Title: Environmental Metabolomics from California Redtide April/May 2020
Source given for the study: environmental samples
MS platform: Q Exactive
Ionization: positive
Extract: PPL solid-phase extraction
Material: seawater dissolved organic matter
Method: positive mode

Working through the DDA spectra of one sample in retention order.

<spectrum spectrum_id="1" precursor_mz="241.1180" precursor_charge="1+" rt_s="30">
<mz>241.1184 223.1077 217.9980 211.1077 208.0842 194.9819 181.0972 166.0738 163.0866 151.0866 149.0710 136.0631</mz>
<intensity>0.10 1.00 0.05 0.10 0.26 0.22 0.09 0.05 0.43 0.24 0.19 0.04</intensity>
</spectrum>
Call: C11H17N2O4+; most likely C11H16N2O4 as [M+H]+. No structure assigned. Likely class: Benzene and substituted derivatives. Confidence 0.99.
Peak formulas, by exact mass: 149.0710: C8H9N2O+ loss of C3H8O3; 151.0866: C8H11N2O+ loss of C3H6O3; 163.0866: C9H11N2O+ loss of C2H6O3; 181.0972: C9H13N2O2+ loss of C2H4O2; 208.0842: C10H12N2O3+•; 211.1077: C10H15N2O3+ loss of CH2O; 223.1077: C11H15N2O3+ loss of H2O; 241.1184: C11H17N2O4+ precursor

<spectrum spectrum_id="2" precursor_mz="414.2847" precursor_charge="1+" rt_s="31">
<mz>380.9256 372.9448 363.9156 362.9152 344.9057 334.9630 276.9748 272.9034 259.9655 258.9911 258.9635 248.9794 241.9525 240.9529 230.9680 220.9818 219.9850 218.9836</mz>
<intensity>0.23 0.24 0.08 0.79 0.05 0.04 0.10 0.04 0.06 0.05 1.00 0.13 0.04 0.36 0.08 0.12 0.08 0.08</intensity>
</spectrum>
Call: Unassigned.

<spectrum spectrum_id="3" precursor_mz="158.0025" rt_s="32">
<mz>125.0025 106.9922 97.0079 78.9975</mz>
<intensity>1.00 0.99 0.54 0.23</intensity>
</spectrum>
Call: No confident match or formula.

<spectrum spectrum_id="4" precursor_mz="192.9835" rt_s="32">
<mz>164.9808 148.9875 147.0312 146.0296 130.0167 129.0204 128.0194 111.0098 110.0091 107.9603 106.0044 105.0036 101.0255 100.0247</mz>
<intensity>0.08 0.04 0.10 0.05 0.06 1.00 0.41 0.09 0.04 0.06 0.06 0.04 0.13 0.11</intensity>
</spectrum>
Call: Not annotated.

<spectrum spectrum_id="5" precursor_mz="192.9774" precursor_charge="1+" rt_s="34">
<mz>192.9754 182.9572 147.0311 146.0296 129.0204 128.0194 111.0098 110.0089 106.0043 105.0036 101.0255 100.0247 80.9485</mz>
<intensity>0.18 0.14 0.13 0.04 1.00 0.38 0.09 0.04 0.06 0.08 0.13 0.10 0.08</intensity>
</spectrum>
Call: No confident match or formula.

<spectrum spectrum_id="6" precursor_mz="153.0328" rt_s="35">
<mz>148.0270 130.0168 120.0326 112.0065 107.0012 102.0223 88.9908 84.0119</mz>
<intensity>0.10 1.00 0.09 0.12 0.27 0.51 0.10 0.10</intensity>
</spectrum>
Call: No annotation.

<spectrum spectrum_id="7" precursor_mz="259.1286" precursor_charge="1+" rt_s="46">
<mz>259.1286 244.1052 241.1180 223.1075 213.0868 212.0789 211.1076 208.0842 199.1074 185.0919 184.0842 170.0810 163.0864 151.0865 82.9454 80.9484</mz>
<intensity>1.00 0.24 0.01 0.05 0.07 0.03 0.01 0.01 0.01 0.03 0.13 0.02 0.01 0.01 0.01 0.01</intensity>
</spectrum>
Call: C11H19N2O5+; most likely C11H18N2O5 as [M+H]+. No structure assigned. Confidence 1.00.
Possible structures for C11H18N2O5 [M+H]+ (probability): aplysiapalythine C, CN=C1CC(O)(CO)CC(NCC(=O)O)=C1OC (29%); COC1=C(NC=C(O)CO)CC(O)(CO)CC1=N (in silico) (6%); something else (65%)
Peak formulas, by exact mass: 151.0865: C8H11N2O+ loss of C3H8O4; 163.0864: C9H11N2O+ loss of C2H8O4; 170.0810: C8H12NO3+ loss of C3H7NO2; 184.0842: C8H12N2O3+•; 185.0919: C8H13N2O3+ loss of C3H6O2; 199.1074: C9H15N2O3+ loss of C2H4O2; 211.1076: C10H15N2O3+ loss of CH4O2; 212.0789: C9H12N2O4+•; 213.0868: C9H13N2O4+ loss of C2H6O; 223.1075: C11H15N2O3+ loss of 2 H2O; 241.1180: C11H17N2O4+ loss of H2O; 244.1052: C10H16N2O5+•; 259.1286: C11H19N2O5+ precursor

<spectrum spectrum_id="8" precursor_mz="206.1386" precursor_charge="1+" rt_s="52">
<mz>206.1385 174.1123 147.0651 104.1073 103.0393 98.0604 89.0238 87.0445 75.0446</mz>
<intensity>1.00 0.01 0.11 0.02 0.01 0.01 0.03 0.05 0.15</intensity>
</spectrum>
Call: Composition C9H20NO4+; not identified further. Confidence 1.00.
Peak formulas, by exact mass: 75.0446: C3H7O2+ loss of C6H13NO2; 87.0445: C4H7O2+ loss of C5H13NO2; 89.0238: C3H5O3+ loss of C6H15NO; 98.0604: C5H8NO+ loss of C4H12O3; 103.0393: C4H7O3+ loss of C5H13NO; 104.1073: C5H14NO+ loss of C4H6O3; 147.0651: C6H11O4+ loss of C3H9N; 174.1123: C8H16NO3+ loss of CH4O; 206.1385: C9H20NO4+ precursor

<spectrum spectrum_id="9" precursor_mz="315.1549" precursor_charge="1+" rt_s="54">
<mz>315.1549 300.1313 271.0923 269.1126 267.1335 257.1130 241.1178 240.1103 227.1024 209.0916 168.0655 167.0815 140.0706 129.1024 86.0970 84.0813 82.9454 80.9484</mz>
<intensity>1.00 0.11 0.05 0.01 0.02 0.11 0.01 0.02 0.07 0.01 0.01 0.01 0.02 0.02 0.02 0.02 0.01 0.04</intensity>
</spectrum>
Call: C14H23N2O6+; most likely C14H22N2O6 as [M+H]+. No structure assigned. Likely class: Carboxylic acids and derivatives. Confidence 0.98.
Peak formulas, by exact mass: 84.0813: C5H10N+; 86.0970: C5H12N+; 129.1024: C6H13N2O+ loss of C8H10O5; 140.0706: C7H10NO2+ loss of C7H13NO4; 167.0815: C8H11N2O2+ loss of C6H12O4; 168.0655: C8H10NO3+ loss of C6H13NO3; 209.0916: C10H13N2O3+ loss of C4H10O3; 227.1024: C10H15N2O4+ loss of C4H8O2; 240.1103: C11H16N2O4+•; 241.1178: C11H17N2O4+ loss of C3H6O2; 257.1130: C11H17N2O5+ loss of C3H6O; 267.1335: C13H19N2O4+ loss of CH4O2; 269.1126: C12H17N2O5+ loss of C2H6O; 271.0923: C11H15N2O6+ loss of C3H8; 300.1313: C13H20N2O6+•; 315.1549: C14H23N2O6+ precursor

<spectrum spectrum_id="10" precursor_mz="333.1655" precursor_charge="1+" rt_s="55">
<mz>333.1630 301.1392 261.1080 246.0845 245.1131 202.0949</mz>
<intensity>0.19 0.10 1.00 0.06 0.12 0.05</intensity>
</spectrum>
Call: Composition C14H25N2O7+; not identified further. Another ion of the same compound would help confirm this. Confidence 0.94.
Peak formulas, by exact mass: 245.1131: C10H17N2O5+ loss of C4H8O2; 261.1080: C10H17N2O6+ loss of C4H8O; 301.1392: C13H21N2O6+ loss of CH4O; 333.1630: C14H25N2O7+ precursor

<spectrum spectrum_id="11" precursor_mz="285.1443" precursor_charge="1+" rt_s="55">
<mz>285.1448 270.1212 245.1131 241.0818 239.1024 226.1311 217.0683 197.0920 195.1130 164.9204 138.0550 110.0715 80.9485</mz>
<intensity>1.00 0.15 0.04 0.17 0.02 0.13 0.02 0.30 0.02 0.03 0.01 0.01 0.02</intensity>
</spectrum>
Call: C13H20N2O5, seen as [M+H]+. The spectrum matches Palythene, CC=CNC1=C(OC)C(=NCC(=O)O)CC(O)(CO)C1 (MSI level 2). Alternative with the same formula: CCC=NC1=C(OC)C(=NCC(=O)O)CC(O)(CO)C1. Class: Carboxylic acids and derivatives.
Peak formulas, by exact mass: 138.0550: C7H8NO2+ loss of C6H13NO3; 195.1130: C10H15N2O2+ loss of C3H6O3; 197.0920: C9H13N2O3+ loss of C4H8O2; 226.1311: C11H18N2O3+•; 239.1024: C11H15N2O4+ loss of C2H6O; 241.0818: C10H13N2O5+ loss of C3H8; 270.1212: C12H18N2O5+•; 285.1448: C13H21N2O5+ precursor

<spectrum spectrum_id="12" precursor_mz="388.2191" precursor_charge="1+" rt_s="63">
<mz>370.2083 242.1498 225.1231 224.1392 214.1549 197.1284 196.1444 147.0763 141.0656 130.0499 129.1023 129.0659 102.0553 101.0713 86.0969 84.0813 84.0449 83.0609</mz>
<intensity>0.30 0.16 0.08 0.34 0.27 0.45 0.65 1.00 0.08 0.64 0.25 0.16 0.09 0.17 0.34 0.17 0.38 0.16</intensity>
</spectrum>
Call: C16H30N5O6+; most likely C16H29N5O6 as [M+H]+. No structure assigned. Confidence 1.00.
Possible structures for C16H29N5O6 [M+H]+ (probability): Gln-Leu-Gln, CC(C)CC(NC(=O)C(N)CCC(N)=O)C(=O)NC(CCC(N)=O)C(=O)O (43%); Gln-Ile-Gln, CCC(C)C(NC(=O)C(N)CCC(N)=O)C(=O)NC(CCC(N)=O)C(=O)O (6%); something else (51%)
Peak formulas, by exact mass: 83.0609: C4H7N2+; 84.0449: C4H6NO+; 84.0813: C5H10N+; 86.0969: C5H12N+; 101.0713: C4H9N2O+; 102.0553: C4H8NO2+; 129.0659: C5H9N2O2+; 129.1023: C6H13N2O+; 130.0499: C5H8NO3+; 141.0656: C6H9N2O2+; 147.0763: C5H11N2O3+; 196.1444: C10H18N3O+ loss of C6H12N2O5; 197.1284: C10H17N2O2+ loss of C6H13N3O4; 214.1549: C10H20N3O2+ loss of C6H10N2O4; 224.1392: C11H18N3O2+ loss of C5H12N2O4; 225.1231: C11H17N2O3+ loss of C5H13N3O3; 242.1498: C11H20N3O3+ loss of C5H10N2O3; 370.2083: C16H28N5O5+ loss of H2O

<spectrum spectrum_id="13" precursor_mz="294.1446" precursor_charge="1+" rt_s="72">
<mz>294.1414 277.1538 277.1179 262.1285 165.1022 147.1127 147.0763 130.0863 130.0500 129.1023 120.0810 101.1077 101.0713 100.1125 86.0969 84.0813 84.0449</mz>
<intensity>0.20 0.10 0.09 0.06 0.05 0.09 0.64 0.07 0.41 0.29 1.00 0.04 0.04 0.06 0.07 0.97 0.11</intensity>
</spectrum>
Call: [M+H]+ of C14H19N3O4: Phe-Gln, NC(=O)CCC(NC(=O)C(N)Cc1ccccc1)C(=O)O, or an isomer much like it. Likely class: Carboxylic acids and derivatives. Confidence 0.94.
Possible structures for C14H19N3O4 [M+H]+ (probability): Phe-Gln, NC(=O)CCC(NC(=O)C(N)Cc1ccccc1)C(=O)O (94%); something else (6%)
Peak formulas, by exact mass: 84.0449: C4H6NO+; 84.0813: C5H10N+; 86.0969: C5H12N+; 100.1125: C6H14N+ loss of C8H6N2O4; 101.0713: C4H9N2O+ loss of C10H11NO3; 101.1077: C5H13N2+ loss of C9H7NO4; 120.0810: C8H10N+ loss of C6H10N2O4; 129.1023: C6H13N2O+ loss of C8H7NO3; 130.0500: C5H8NO3+ loss of C9H12N2O; 130.0863: C6H12NO2+ loss of C8H8N2O2; 147.0763: C5H11N2O3+ loss of C9H9NO; 147.1127: C6H15N2O2+ loss of C8H5NO2; 165.1022: C9H13N2O+ loss of C5H7NO3; 277.1179: C14H17N2O4+ loss of NH3

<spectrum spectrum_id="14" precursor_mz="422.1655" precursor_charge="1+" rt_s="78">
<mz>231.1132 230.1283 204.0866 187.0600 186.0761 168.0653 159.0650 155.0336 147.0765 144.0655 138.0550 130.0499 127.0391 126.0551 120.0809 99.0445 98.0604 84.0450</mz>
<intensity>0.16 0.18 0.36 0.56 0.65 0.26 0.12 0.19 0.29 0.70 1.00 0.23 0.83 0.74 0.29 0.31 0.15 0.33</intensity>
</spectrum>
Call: Composition C17H28NO11+; not identified further. Likely class: Organooxygen compounds. Confidence 1.00.
Peak formulas, by exact mass: 84.0450: C4H6NO+; 98.0604: C5H8NO+; 99.0445: C5H7O2+; 120.0809: C8H10N+; 126.0551: C6H8NO2+; 127.0391: C6H7O3+; 130.0499: C5H8NO3+; 138.0550: C7H8NO2+; 144.0655: C6H10NO3+; 155.0336: C7H7O4+; 159.0650: C7H11O4+; 168.0653: C8H10NO3+; 186.0761: C8H12NO4+; 187.0600: C8H11O5+; 204.0866: C8H14NO5+

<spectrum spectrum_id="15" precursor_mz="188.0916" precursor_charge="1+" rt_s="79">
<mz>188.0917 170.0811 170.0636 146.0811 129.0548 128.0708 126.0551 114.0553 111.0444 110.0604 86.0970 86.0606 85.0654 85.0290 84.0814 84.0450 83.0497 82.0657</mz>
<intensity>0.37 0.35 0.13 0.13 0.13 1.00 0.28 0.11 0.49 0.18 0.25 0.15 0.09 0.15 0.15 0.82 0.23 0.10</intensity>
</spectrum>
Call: Composition C8H14NO4+; not identified further. Likely class: Organooxygen compounds. Confidence 1.00.
Peak formulas, by exact mass: 82.0657: C5H8N+ loss of C3H6O4; 83.0497: C5H7O+ loss of C3H7NO3; 84.0450: C4H6NO+ loss of C4H8O3; 84.0814: C5H10N+ loss of C3H4O4; 85.0290: C4H5O2+ loss of C4H9NO2; 85.0654: C5H9O+ loss of C3H5NO3; 86.0606: C4H8NO+ loss of C4H6O3; 86.0970: C5H12N+ loss of C3H2O4; 110.0604: C6H8NO+ loss of C2H6O3; 111.0444: C6H7O2+ loss of C2H7NO2; 114.0553: C5H8NO2+ loss of C3H6O2; 126.0551: C6H8NO2+ loss of C2H6O2; 128.0708: C6H10NO2+ loss of C2H4O2; 129.0548: C6H9O3+ loss of C2H5NO; 146.0811: C6H12NO3+ loss of C2H2O; 170.0811: C8H12NO3+ loss of H2O; 188.0917: C8H14NO4+ precursor

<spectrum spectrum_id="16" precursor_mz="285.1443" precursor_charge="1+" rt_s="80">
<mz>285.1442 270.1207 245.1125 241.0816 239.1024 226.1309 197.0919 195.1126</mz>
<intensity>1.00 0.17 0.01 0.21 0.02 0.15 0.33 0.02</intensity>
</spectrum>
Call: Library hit: Palythene; C13H20N2O5; [M+H]+; CC=CNC1=C(OC)C(=NCC(=O)O)CC(O)(CO)C1. The isomer CCC=NC1=C(OC)C(=NCC(=O)O)CC(O)(CO)C1 fits about as well. Compound class: Organic acids and derivatives / Carboxylic acids and derivatives.
Peak formulas, by exact mass: 195.1126: C10H15N2O2+ loss of C3H6O3; 197.0919: C9H13N2O3+ loss of C4H8O2; 226.1309: C11H18N2O3+•; 239.1024: C11H15N2O4+ loss of C2H6O; 241.0816: C10H13N2O5+ loss of C3H8; 270.1207: C12H18N2O5+•; 285.1442: C13H21N2O5+ precursor

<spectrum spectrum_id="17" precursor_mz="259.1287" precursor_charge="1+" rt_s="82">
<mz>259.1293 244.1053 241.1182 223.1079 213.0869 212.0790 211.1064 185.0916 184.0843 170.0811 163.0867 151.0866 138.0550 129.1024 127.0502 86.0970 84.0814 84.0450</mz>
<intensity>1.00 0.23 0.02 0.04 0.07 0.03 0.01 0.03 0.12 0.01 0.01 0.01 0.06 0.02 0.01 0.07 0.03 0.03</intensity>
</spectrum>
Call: C11H19N2O5+; most likely C11H18N2O5 as [M+H]+. No structure assigned. Confidence 0.95.
Possible structures for C11H18N2O5 [M+H]+ (probability): aplysiapalythine C, CN=C1CC(O)(CO)CC(NCC(=O)O)=C1OC (29%); COC1=C(NC=C(O)CO)CC(O)(CO)CC1=N (in silico) (6%); something else (65%)
Peak formulas, by exact mass: 84.0450: C4H6NO+ loss of C7H13NO4; 84.0814: C5H10N+ loss of C6H9NO5; 86.0970: C5H12N+ loss of C6H7NO5; 127.0502: C5H7N2O2+ loss of C6H12O3; 129.1024: C6H13N2O+ loss of C5H6O4; 138.0550: C7H8NO2+ loss of C4H11NO3; 151.0866: C8H11N2O+ loss of C3H8O4; 163.0867: C9H11N2O+ loss of C2H8O4; 170.0811: C8H12NO3+ loss of C3H7NO2; 184.0843: C8H12N2O3+•; 185.0916: C8H13N2O3+ loss of C3H6O2; 212.0790: C9H12N2O4+•; 213.0869: C9H13N2O4+ loss of C2H6O; 223.1079: C11H15N2O3+ loss of 2 H2O; 241.1182: C11H17N2O4+ loss of H2O; 244.1053: C10H16N2O5+•; 259.1293: C11H19N2O5+ precursor

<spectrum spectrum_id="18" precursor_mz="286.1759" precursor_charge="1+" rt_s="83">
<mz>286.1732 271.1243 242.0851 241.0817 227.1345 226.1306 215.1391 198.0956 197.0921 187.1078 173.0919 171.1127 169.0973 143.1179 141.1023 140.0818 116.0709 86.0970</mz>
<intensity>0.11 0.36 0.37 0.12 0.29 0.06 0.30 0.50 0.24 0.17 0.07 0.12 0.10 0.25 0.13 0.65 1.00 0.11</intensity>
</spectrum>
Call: C13H24N3O4+; most likely C13H23N3O4 as [M+H]+. No structure assigned. Confidence 0.95.
Peak formulas, by exact mass: 86.0970: C5H12N+; 116.0709: C5H10NO2+ loss of C8H14N2O2; 140.0818: C6H10N3O+ loss of C7H14O3; 141.1023: C7H13N2O+ loss of C6H11NO3; 143.1179: C7H15N2O+ loss of C6H9NO3; 169.0973: C8H13N2O2+ loss of C5H11NO2; 171.1127: C8H15N2O2+ loss of C5H9NO2; 173.0919: C7H13N2O3+ loss of C6H11NO; 187.1078: C8H15N2O3+ loss of C5H9NO; 197.0921: C9H13N2O3+ loss of C4H11NO; 215.1391: C10H19N2O3+ loss of C3H5NO; 286.1732: C13H24N3O4+ precursor

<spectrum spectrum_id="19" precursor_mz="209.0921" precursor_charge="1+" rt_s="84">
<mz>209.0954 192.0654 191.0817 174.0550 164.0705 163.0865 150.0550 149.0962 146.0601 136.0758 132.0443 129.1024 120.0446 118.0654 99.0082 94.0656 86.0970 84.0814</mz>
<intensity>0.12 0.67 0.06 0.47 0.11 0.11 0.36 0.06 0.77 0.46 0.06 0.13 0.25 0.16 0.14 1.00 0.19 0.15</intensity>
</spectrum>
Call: Putatively Kynurenine (C10H12N2O3, [M+H]+): c1(C(=O)CC(N)C(=O)O)ccccc1N A positional isomer or stereoisomer could give the same spectrum.
Peak formulas, by exact mass: 94.0656: C6H8N+ (piece *c1ccccc1N); 99.0082: C4H3O3+ loss of C6H10N2; 118.0654: C8H8N+ loss of C2H5NO3; 120.0446: C7H6NO+ (piece *C(=O)c1ccccc1N); 132.0443: C8H6NO+ loss of C2H7NO2; 136.0758: C8H10NO+ (piece *CC(=O)c1ccccc1N); 146.0601: C9H8NO+ loss of CH5NO2; 150.0550: C8H8NO2+ loss of C2H5NO; 163.0865: C9H11N2O+ loss of CH2O2; 164.0705: C9H10NO2+ loss of CH3NO; 174.0550: C10H8NO2+ loss of H2O + NH3; 192.0654: C10H10NO3+ loss of NH3

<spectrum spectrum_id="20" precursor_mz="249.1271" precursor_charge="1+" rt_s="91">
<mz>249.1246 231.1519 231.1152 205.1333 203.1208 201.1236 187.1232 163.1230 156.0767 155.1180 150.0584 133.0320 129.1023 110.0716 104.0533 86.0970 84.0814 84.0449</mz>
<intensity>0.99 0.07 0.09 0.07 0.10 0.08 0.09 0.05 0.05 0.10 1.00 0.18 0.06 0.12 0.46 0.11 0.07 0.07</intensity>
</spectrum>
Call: No confident match or formula.
